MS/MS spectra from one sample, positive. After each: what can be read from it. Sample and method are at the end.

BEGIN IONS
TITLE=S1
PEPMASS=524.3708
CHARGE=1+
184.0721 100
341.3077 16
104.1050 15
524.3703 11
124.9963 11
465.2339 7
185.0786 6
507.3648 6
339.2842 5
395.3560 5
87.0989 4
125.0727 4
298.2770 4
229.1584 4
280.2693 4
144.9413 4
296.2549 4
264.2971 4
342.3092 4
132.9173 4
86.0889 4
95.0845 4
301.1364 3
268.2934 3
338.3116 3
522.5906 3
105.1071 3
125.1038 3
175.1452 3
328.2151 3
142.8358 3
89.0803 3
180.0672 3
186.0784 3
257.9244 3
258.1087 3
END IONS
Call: The ion is C26H55NO7P+. Likely class: Glycerophospholipids. It comes off at 436 s.
Peak formulas, by exact mass: 524.3703 = C26H55NO7P+ precursor; 341.3077 = C24H39N+•

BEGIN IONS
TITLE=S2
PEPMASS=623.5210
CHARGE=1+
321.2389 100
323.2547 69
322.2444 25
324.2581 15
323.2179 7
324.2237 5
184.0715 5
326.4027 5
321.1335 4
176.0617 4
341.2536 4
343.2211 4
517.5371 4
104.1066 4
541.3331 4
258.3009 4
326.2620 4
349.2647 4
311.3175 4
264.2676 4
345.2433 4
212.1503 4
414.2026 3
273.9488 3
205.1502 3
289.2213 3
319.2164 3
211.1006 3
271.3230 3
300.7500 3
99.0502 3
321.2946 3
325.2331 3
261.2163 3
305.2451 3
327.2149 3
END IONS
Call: The ion is C36H72NaO6+. It comes off at 461 s.
Peak formulas, by exact mass: 323.2547 = C18H36NaO3+; 323.2179 = C17H32NaO4+; 321.2389 = C18H34NaO3+

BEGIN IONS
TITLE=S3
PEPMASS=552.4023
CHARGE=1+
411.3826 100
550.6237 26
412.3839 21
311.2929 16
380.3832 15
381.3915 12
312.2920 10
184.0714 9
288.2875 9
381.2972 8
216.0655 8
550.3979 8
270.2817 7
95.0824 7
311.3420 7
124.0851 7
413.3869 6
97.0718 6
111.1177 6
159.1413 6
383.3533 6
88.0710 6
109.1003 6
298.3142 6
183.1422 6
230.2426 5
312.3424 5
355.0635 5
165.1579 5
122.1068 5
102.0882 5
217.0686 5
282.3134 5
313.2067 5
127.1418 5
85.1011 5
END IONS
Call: The ion is C28H59NO7P+. Likely class: Glycerophospholipids. It comes off at 561 s.
Peak formulas, by exact mass: 411.3826 = C26H51O3+; 383.3533 = C24H47O3+; 311.2929 = C20H39O2+; 288.2875 = C17H38NO2+; 282.3134 = C19H40N+; 111.1177 = C8H15+; 109.1003 = C8H13+; 85.1011 = C6H13+

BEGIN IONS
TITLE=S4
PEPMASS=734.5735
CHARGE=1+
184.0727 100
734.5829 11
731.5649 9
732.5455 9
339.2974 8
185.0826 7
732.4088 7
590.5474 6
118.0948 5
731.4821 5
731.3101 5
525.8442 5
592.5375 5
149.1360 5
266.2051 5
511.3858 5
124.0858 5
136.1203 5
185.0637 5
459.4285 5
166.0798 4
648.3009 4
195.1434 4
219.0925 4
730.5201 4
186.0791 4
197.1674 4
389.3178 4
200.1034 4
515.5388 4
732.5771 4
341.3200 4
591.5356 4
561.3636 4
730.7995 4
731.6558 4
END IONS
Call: PC 32:0, C40H80NO8P, [M+H]+; phosphatidylcholine by its class-specific fragments. It comes off at 744 s.
Peak formulas, by exact mass: 590.5474 = C38H72NO3+; 200.1034 = C6H19NO4P+

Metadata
Organism listed for the study: Pseudomonas aeruginosa group
MS platform: maXis
Setting: pH 8
Health: cystic fibrosis
Material: sputum culture in artificial CF medium
Study: WinCF pH Experiments
